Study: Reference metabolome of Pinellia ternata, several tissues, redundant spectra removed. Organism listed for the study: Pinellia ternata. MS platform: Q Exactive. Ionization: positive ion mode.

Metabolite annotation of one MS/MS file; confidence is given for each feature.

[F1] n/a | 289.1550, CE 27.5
81.0707/21
91.0549/40 (C7H7+)
95.0862/25
96.0814/27
118.0654/65 (C8H8N+)
119.0733/35
120.0811/128 (C8H10N+)
124.0760/105 (C7H10NO+)
134.0602/33
136.0758/65 (C8H10NO+)
138.0551/23
146.0599/55 (C9H8NO+)
147.0684/32
148.0759/111 (C9H10NO+)
164.0707/1000 (C9H10NO2+)
165.0749/23
166.0863/28
216.1009/21
243.1499/46 (C15H19N2O+ (loss of CH2O2))
245.1646/28
271.1442/229 (C16H19N2O2+ (loss of H2O))
289.1547/806 (C16H21N2O3+ precursor)
Assignment: The ion is C16H21N2O3+. Estimated probability 0.99.

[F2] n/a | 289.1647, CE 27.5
81.0705/410 (C6H9+)
93.0704/626 (C7H9+)
95.0860/441 (C7H11+)
97.0653/303 (C6H9O+)
99.0446/319 (C5H7O2+)
105.0703/351 (C8H9+)
107.0859/285 (C8H11+)
109.0651/287 (C7H9O+)
111.0807/221 (C7H11O+)
121.0650/800 (C8H9O+)
133.1013/212 (C10H13+)
139.0753/268 (C8H11O2+)
147.1168/523 (C11H15+)
169.1225/241 (C10H17O2+)
175.1117/348 (C12H15O+)
189.1273/240 (C13H17O+)
193.1225/337 (C12H17O2+ (loss of C2H8O4))
199.1118/284 (C14H15O+ (loss of H10O5))
211.1330/338 (C12H19O3+ (loss of C2H6O3))
217.1222/1000 (C14H17O2+ (loss of H8O4))
235.1327/959 (C14H19O3+ (loss of 3 H2O))
253.1431/610 (C14H21O4+ (loss of 2 H2O))
Assignment: Ion C14H25O6+, likely [M+H]+ of C14H24O6; structure open. Estimated probability 0.98.
Chance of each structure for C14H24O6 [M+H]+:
  3,10-dihydroxy-4,9-dimethyldodec-6-enedioic acid, CC(CC=CCC(C)C(O)CC(=O)O)C(O)CC(=O)O, p=30%
  something else, p=70%

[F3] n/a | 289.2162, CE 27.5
55.0551/196 (C4H7+)
67.0551/205 (C5H7+)
69.0707/150 (C5H9+)
79.0549/168 (C6H7+)
81.0706/251 (C6H9+)
91.0548/436 (C7H7+)
93.0705/165 (C7H9+)
95.0860/196 (C7H11+)
105.0703/576 (C8H9+)
107.0859/105 (C8H11+)
117.0702/155 (C9H9+)
119.0858/591 (C9H11+)
131.0857/182 (C10H11+)
133.1012/247 (C10H13+)
145.1013/272 (C11H13+)
147.1169/306 (C11H15+)
159.1169/271 (C12H15+)
161.1326/186 (C12H17+)
173.1325/172 (C13H17+)
239.1790/136 (C18H23+ (loss of CH6O2))
257.1898/180 (C18H25O+ (loss of CH4O))
289.2161/1000 (C19H29O2+ precursor)
Assignment: The ion is C19H29O2+. Estimated probability 1.00.

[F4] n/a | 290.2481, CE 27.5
55.0551/68 (C4H7+)
58.0295/54 (C2H4NO+)
67.0551/273 (C5H7+)
69.0705/30 (C5H9+)
79.0549/77 (C6H7+)
81.0706/291 (C6H9+)
91.0547/45 (C7H7+)
93.0704/74 (C7H9+)
95.0861/235 (C7H11+)
96.0811/43 (C6H10N+)
98.0606/474 (C5H8NO+)
107.0857/38 (C8H11+)
109.1013/95 (C8H13+)
112.0757/34 (C6H10NO+)
121.1014/32 (C9H13+)
124.0759/344 (C7H10NO+)
138.0911/36 (C8H12NO+)
152.1069/29 (C9H14NO+)
182.1542/36 (C11H20NO+)
196.1695/54 (C12H22NO+ (loss of C7H10))
242.2482/31
290.2472/1000 (C19H32NO+ precursor)
Assignment: The ion is C19H32NO+. Estimated probability 0.97.

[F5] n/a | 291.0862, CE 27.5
67.0549/20 (C5H7+)
68.9978/22 (C3HO2+)
95.0497/35 (C6H7O+)
111.0443/30 (C6H7O2+)
119.0493/61 (C8H7O+)
123.0442/658 (C7H7O2+)
139.0389/1000 (C7H7O3+)
140.0421/20
143.0491/29 (C10H7O+)
147.0439/212 (C9H7O2+)
151.0388/27 (C8H7O3+)
161.0597/75 (C10H9O2+)
165.0547/140 (C9H9O3+)
179.0703/28 (C10H11O3+)
189.0544/24 (C11H9O3+)
207.0651/60 (C11H11O4+ (loss of C4H4O2))
291.0854/68 (C15H15O6+ precursor)
Assignment: [M+H]+ of epicatechin (C15H14O6); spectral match. Oc1cc(O)c2c(c1)OC(c1ccc(O)c(O)c1)C(O)C2 Ambiguous: 3`,4,4`,5,7-Pentahydroxyflavan (Oc1cc(O)c2c(c1)OC(c1ccc(O)c(O)c1)CC2O) fits too. (Phenylpropanoids and polyketides / Flavonoids)

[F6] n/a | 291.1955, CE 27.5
55.0551/87 (C4H7+)
79.0550/148 (C6H7+)
81.0706/81 (C6H9+)
83.0862/108 (C6H11+)
93.0704/134 (C7H9+)
95.0861/191 (C7H11+)
105.0704/114 (C8H9+)
107.0495/159 (C7H7O+)
107.0859/109 (C8H11+)
109.0651/83 (C7H9O+)
111.0808/419 (C7H11O+)
119.0857/106 (C9H11+)
121.1015/82 (C9H13+)
123.0807/425 (C8H11O+)
133.1012/109 (C10H13+)
151.0754/1000 (C9H11O2+)
189.1274/260 (C13H17O+)
191.1429/185 (C13H19O+)
197.1172/178 (C11H17O3+ (loss of C7H10))
207.1380/661 (C13H19O2+ (loss of C5H8O))
233.1536/629 (C15H21O2+ (loss of C3H6O))
291.1954/773 (C18H27O3+ precursor)
Assignment: The ion is C18H27O3+. Estimated probability 0.99.

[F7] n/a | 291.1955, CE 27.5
55.0187/118 (C3H3O+)
55.0551/226 (C4H7+)
67.0551/205 (C5H7+)
79.0549/446 (C6H7+)
81.0705/473 (C6H9+)
91.0548/271 (C7H7+)
93.0704/266 (C7H9+)
95.0497/181 (C6H7O+)
95.0860/131 (C7H11+)
105.0702/144 (C8H9+)
107.0496/193 (C7H7O+)
117.0702/216 (C9H9+)
119.0858/303 (C9H11+)
121.0651/202 (C8H9O+)
125.0962/120 (C8H13O+)
131.0855/142 (C10H11+)
135.0803/115 (C9H11O+)
145.1014/188 (C11H13+)
147.0806/216 (C10H11O+)
249.1492/153 (C15H21O3+ (loss of C3H6))
273.1846/490 (C18H25O2+ (loss of H2O))
291.1956/1000 (C18H27O3+ precursor)
Assignment: The ion is C18H27O3+. Estimated probability 1.00.

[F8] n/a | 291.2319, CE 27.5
55.0551/182 (C4H7+)
67.0551/368 (C5H7+)
69.0707/179 (C5H9+)
79.0549/724 (C6H7+)
81.0706/469 (C6H9+)
83.0862/88 (C6H11+)
91.0548/286 (C7H7+)
93.0704/1000 (C7H9+)
95.0861/322 (C7H11+)
105.0703/166 (C8H9+)
107.0859/588 (C8H11+)
109.1015/161 (C8H13+)
119.0858/146 (C9H11+)
121.1014/537 (C9H13+)
133.1013/156 (C10H13+)
135.1169/578 (C10H15+)
147.1169/129 (C11H15+)
149.1325/337 (C11H17+)
161.1324/83 (C12H17+)
163.1480/118 (C12H19+)
259.2055/110 (C18H27O+ (loss of CH4O))
291.2316/775 (C19H31O2+ precursor)
Assignment: The ion is C19H31O2+. Likely class: Fatty Acyls. Estimated probability 1.00.

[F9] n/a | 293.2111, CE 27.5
55.0551/193 (C4H7+)
67.0551/541 (C5H7+)
69.0708/194 (C5H9+)
79.0549/415 (C6H7+)
81.0706/794 (C6H9+)
83.0863/186 (C6H11+)
91.0548/428 (C7H7+)
93.0704/465 (C7H9+)
95.0497/649 (C6H7O+)
95.0860/342 (C7H11+)
105.0705/348 (C8H9+)
107.0861/246 (C8H11+)
109.0654/240 (C7H9O+)
119.0857/316 (C9H11+)
121.1017/187 (C9H13+)
133.1014/205 (C10H13+)
145.1012/194 (C11H13+)
147.1172/184 (C11H15+)
223.1331/241 (C13H19O3+ (loss of C5H10))
238.8883/174
275.2003/1000 (C18H27O2+ (loss of H2O))
293.2106/680 (C18H29O3+ precursor)
Assignment: The ion is C18H29O3+. Likely class: Fatty Acyls. Estimated probability 1.00.

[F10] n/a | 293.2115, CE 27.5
55.0552/223 (C4H7+)
67.0551/465 (C5H7+)
69.0707/204 (C5H9+)
79.0550/399 (C6H7+)
81.0706/800 (C6H9+)
91.0549/320 (C7H7+)
93.0705/304 (C7H9+)
95.0861/314 (C7H11+)
97.0653/181 (C6H9O+)
101.0602/521 (C5H9O2+)
105.0704/295 (C8H9+)
107.0860/286 (C8H11+)
109.0652/226 (C7H9O+)
109.1015/177 (C8H13+)
119.0858/275 (C9H11+)
121.1015/190 (C9H13+)
131.0857/167 (C10H11+)
133.1013/237 (C10H13+)
147.1169/200 (C11H15+)
149.0962/196 (C10H13O+)
275.2007/1000 (C18H27O2+ (loss of H2O))
293.2101/421 (C18H29O3+ precursor)
Assignment: The ion is C18H29O3+. Likely class: Fatty Acyls. Estimated probability 1.00.

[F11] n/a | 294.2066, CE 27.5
81.0706/23
122.0365/66
137.0598/1000 (C8H9O2+)
Assignment: The ion is C17H28NO3+. Likely class: Phenols. Estimated probability 1.00.

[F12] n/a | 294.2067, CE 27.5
67.0550/21
81.0705/24
122.0365/60
137.0598/1000 (C8H9O2+)
138.0630/21
141.1273/25
Assignment: The ion is C17H28NO3+. Likely class: Phenols. Estimated probability 1.00.

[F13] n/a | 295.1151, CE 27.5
56.0502/30
74.0608/59 (C3H8NO+)
116.0708/53 (C5H10NO2+)
119.0354/36
134.0813/244 (C5H12NO3+)
136.0618/1000 (C5H6N5+)
137.0459/29
162.0410/419 (C6H4N5O+)
295.1159/75 (C11H15N6O4+ precursor)
Assignment: Ion C11H15N6O4+, likely [M+H]+ of C11H14N6O4; structure open. Estimated probability 0.99.
Chance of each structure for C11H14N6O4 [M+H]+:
  COC(=O)C(NC(=O)Nc1ncnc2nc[nH]c12)C(C)O (in silico), p=21%
  something else, p=79%

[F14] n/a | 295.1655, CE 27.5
86.0971/43 (C5H12N+)
91.0548/195 (C7H7+)
119.0494/149 (C8H7O+)
121.0651/25 (C8H9O+)
136.0758/1000 (C8H10NO+)
137.0792/24
295.1652/69 (C15H23N2O4+ precursor)
Assignment: [M+H]+ of H-Tyr-Leu-OH (C15H22N2O4); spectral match. C(N)(Cc1ccc(O)cc1)C(=O)NC(CC(C)C)C(=O)O The isomer H-Tyr-Ile-OH (CCC(C)C(NC(=O)C(N)Cc1ccc(O)cc1)C(=O)O) fits about as well. Belongs to Carboxylic acids and derivatives.

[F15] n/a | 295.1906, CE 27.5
55.0187/57 (C3H3O+)
55.0551/35
67.0551/44 (C5H7+)
79.0549/46 (C6H7+)
81.0705/257 (C6H9+)
93.0704/33
95.0860/38
107.0860/32
109.0652/118 (C7H9O+)
111.0444/126 (C6H7O2+)
125.0599/38
133.1012/31
137.0598/1000 (C8H9O2+)
147.1169/40 (C11H15+)
149.0961/31
161.0964/40 (C11H13O+)
175.1120/31
203.1795/45 (C15H23+ (loss of C2H4O4))
231.1745/71 (C16H23O+ (loss of CH2O2 + H2O))
249.1849/92 (C16H25O2+ (loss of CH2O2))
277.1798/453 (C17H25O3+ (loss of H2O))
295.1903/49 (C17H27O4+ precursor)
Assignment: Ion C17H27O4+, likely [M+H]+ of C17H26O4; structure open. Estimated probability 0.84.

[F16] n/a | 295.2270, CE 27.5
55.0551/558 (C4H7+)
67.0550/726 (C5H7+)
69.0708/367 (C5H9+)
79.0550/533 (C6H7+)
81.0706/849 (C6H9+)
83.0861/418 (C6H11+)
91.0547/368 (C7H7+)
93.0704/742 (C7H9+)
95.0861/602 (C7H11+)
105.0701/307 (C8H9+)
107.0861/316 (C8H11+)
109.1017/267 (C8H13+)
114.0917/579
119.0859/313 (C9H11+)
121.1013/363 (C9H13+)
133.1011/289 (C10H13+)
135.1165/236 (C10H15+)
147.1166/236 (C11H15+)
149.1324/238 (C11H17+)
151.1118/249 (C10H15O+)
277.2161/1000 (C18H29O2+ (loss of H2O))
295.2275/259 (C18H31O3+ precursor)
Assignment: The ion is C18H31O3+. Estimated probability 1.00.

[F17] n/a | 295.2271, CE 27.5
55.0187/392 (C3H3O+)
55.0551/469 (C4H7+)
67.0550/688 (C5H7+)
69.0707/335 (C5H9+)
71.0863/343 (C5H11+)
79.0549/457 (C6H7+)
81.0706/718 (C6H9+)
83.0862/330 (C6H11+)
91.0547/357 (C7H7+)
93.0705/515 (C7H9+)
95.0861/379 (C7H11+)
97.0653/240 (C6H9O+)
99.0808/283 (C6H11O+)
105.0703/310 (C8H9+)
107.0859/298 (C8H11+)
111.0808/421 (C7H11O+)
133.1013/253 (C10H13+)
147.1168/278 (C11H15+)
151.1118/316 (C10H15O+)
165.1275/268 (C11H17O+)
277.2162/1000 (C18H29O2+ (loss of H2O))
295.2267/586 (C18H31O3+ precursor)
Assignment: The ion is C18H31O3+. Estimated probability 1.00.

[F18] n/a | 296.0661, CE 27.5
60.0816/36
71.0737/34
86.0970/210 (C5H12N+)
104.1074/1000 (C5H14NO+ choline)
236.9924/340 (C5H11KO6P+ (*CCOP(=O)([O-])OCC(O)CO))
296.0660/448 (C8H20KNO6P+ precursor)
Assignment: Glycero-3-phosphocholine, C[N+](C)(C)CCOP(=O)([O-])OCC(O)CO; C8H20NO6P, [M+K]+. No standard was run. Likely class: Glycerophospholipids. Estimated probability 0.95.
Chance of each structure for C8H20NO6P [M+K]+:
  Glycero-3-phosphocholine, C[N+](C)(C)CCOP(=O)([O-])OCC(O)CO, p=95%
  something else, p=5%

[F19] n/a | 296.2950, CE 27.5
55.0551/44 (C4H7+)
56.0503/15 (C3H6N+)
57.0344/18 (C3H5O+)
58.0661/36 (C3H8N+)
67.0551/26 (C5H7+)
69.0707/35 (C5H9+)
70.0659/16 (C4H8N+)
71.0737/6
72.0815/22 (C4H10N+)
79.0549/6
81.0705/33 (C6H9+)
83.0861/19 (C6H11+)
84.0814/78 (C5H10N+)
95.0861/41 (C7H11+)
96.0812/6
97.1016/11 (C7H13+)
98.0971/8
109.1016/13 (C8H13+)
112.1125/13 (C7H14N+)
278.2843/210 (C19H36N+ (loss of H2O))
279.2888/8
296.2946/1000 (C19H38NO+ precursor)
Assignment: The ion is C19H38NO+. Estimated probability 0.99.

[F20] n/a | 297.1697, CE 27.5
53.0395/270 (C4H5+)
57.0344/253 (C3H5O+)
67.0550/733 (C5H7+)
79.0549/442 (C6H7+)
81.0342/731 (C5H5O+)
81.0705/899 (C6H9+)
91.0548/308 (C7H7+)
93.0704/582 (C7H9+)
95.0496/238 (C6H7O+)
95.0861/524 (C7H11+)
98.9758/368
107.0496/451 (C7H7O+)
123.0807/275 (C8H11O+)
135.1169/322 (C10H15+)
149.1325/250 (C11H17+)
159.1169/360 (C12H15+)
177.1275/308 (C12H17O+)
187.1119/371 (C13H15O+)
241.1434/443 (C13H21O4+ (loss of C3H4O))
274.9748/361
279.1592/407 (C16H23O4+ (loss of H2O))
297.1694/1000 (C16H25O5+ precursor)
Assignment: The ion is C16H25O5+. Estimated probability 0.98.

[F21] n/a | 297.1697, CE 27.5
53.0395/275 (C4H5+)
57.0344/262 (C3H5O+)
67.0551/728 (C5H7+)
79.0550/452 (C6H7+)
81.0342/695 (C5H5O+)
81.0706/912 (C6H9+)
91.0548/271 (C7H7+)
93.0705/608 (C7H9+)
95.0497/250 (C6H7O+)
95.0861/513 (C7H11+)
98.9758/352
107.0496/473 (C7H7O+)
123.0807/291 (C8H11O+)
135.1169/352 (C10H15+)
145.0648/223 (C10H9O+)
159.1169/355 (C12H15+)
177.1274/267 (C12H17O+)
187.1119/362 (C13H15O+)
241.1435/401 (C13H21O4+ (loss of C3H4O))
274.9747/335
279.1591/593 (C16H23O4+ (loss of H2O))
297.1695/1000 (C16H25O5+ precursor)
Assignment: The ion is C16H25O5+. Estimated probability 0.98.

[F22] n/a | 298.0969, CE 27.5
61.0115/52 (C2H5S+)
75.0270/25 (C3H7S+)
98.9758/37
136.0618/1000 (C5H6N5+ protonated adenine)
274.9745/28
298.0968/45 (C11H16N5O3S+ precursor)
Assignment: Neutral formula C11H15N5O3S ([M+H]+); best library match 5'-methylthioadenosine, SMILES CSCC1OC(n2cnc3c(N)ncnc32)C(O)C1O. (5-deoxyribonucleosides)

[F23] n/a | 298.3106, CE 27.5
55.0551/40 (C4H7+)
56.0504/13 (C3H6N+)
57.0709/19 (C4H9+)
58.0661/54 (C3H8N+)
67.0551/33 (C5H7+)
69.0706/42 (C5H9+)
70.0659/30 (C4H8N+)
72.0816/24 (C4H10N+)
81.0706/46 (C6H9+)
83.0861/32 (C6H11+)
84.0815/79 (C5H10N+)
95.0861/37 (C7H11+)
97.1017/17 (C7H13+)
98.9759/42
109.1017/20 (C8H13+)
112.1125/52 (C7H14N+)
116.9864/18
274.9750/43
280.2650/22
280.2997/249 (C19H38N+ (loss of H2O))
292.9855/16
298.3105/1000 (C19H40NO+ precursor)
Assignment: Ion C19H40NO+, likely [M+H]+ of C19H39NO; structure open. Estimated probability 0.92.

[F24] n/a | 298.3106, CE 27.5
55.0551/33 (C4H7+)
56.0503/12 (C3H6N+)
57.0344/26 (C3H5O+)
57.0707/12 (C4H9+)
58.0660/39 (C3H8N+)
67.0550/24 (C5H7+)
69.0707/28 (C5H9+)
70.0658/19 (C4H8N+)
72.0815/20 (C4H10N+)
81.0706/34 (C6H9+)
83.0862/22 (C6H11+)
84.0814/79 (C5H10N+)
95.0860/30 (C7H11+)
98.0971/13 (C6H12N+)
98.9758/58
109.1015/11 (C8H13+)
112.1122/11 (C7H14N+)
116.9861/24
274.9752/49
280.2998/233 (C19H38N+ (loss of H2O))
292.9854/22
298.3103/1000 (C19H40NO+ precursor)
Assignment: Ion C19H40NO+, likely [M+H]+ of C19H39NO; structure open. Estimated probability 0.92.

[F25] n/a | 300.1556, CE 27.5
70.0659/1000 (C4H8N+)
86.0971/46 (C5H12N+)
94.0657/53 (C6H8N+)
98.9759/25
110.0968/150 (C7H12N+)
112.0760/901 (C6H10NO+)
116.0709/62 (C5H10NO2+)
138.0914/34
140.0706/575 (C7H10NO2+)
156.1018/28
157.0974/47 (C7H13N2O2+)
170.1176/188 (C9H16NO2+)
268.1306/21
Assignment: Ion C13H22N3O5+, likely [M+H]+ of C13H21N3O5; structure open. Likely class: Carboxylic acids and derivatives. Estimated probability 0.95.
Chance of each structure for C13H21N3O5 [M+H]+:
  COC(=O)C(CCC(N)=O)NC(=O)C1CCCN1C(C)=O (in silico), p=20%
  something else, p=80%
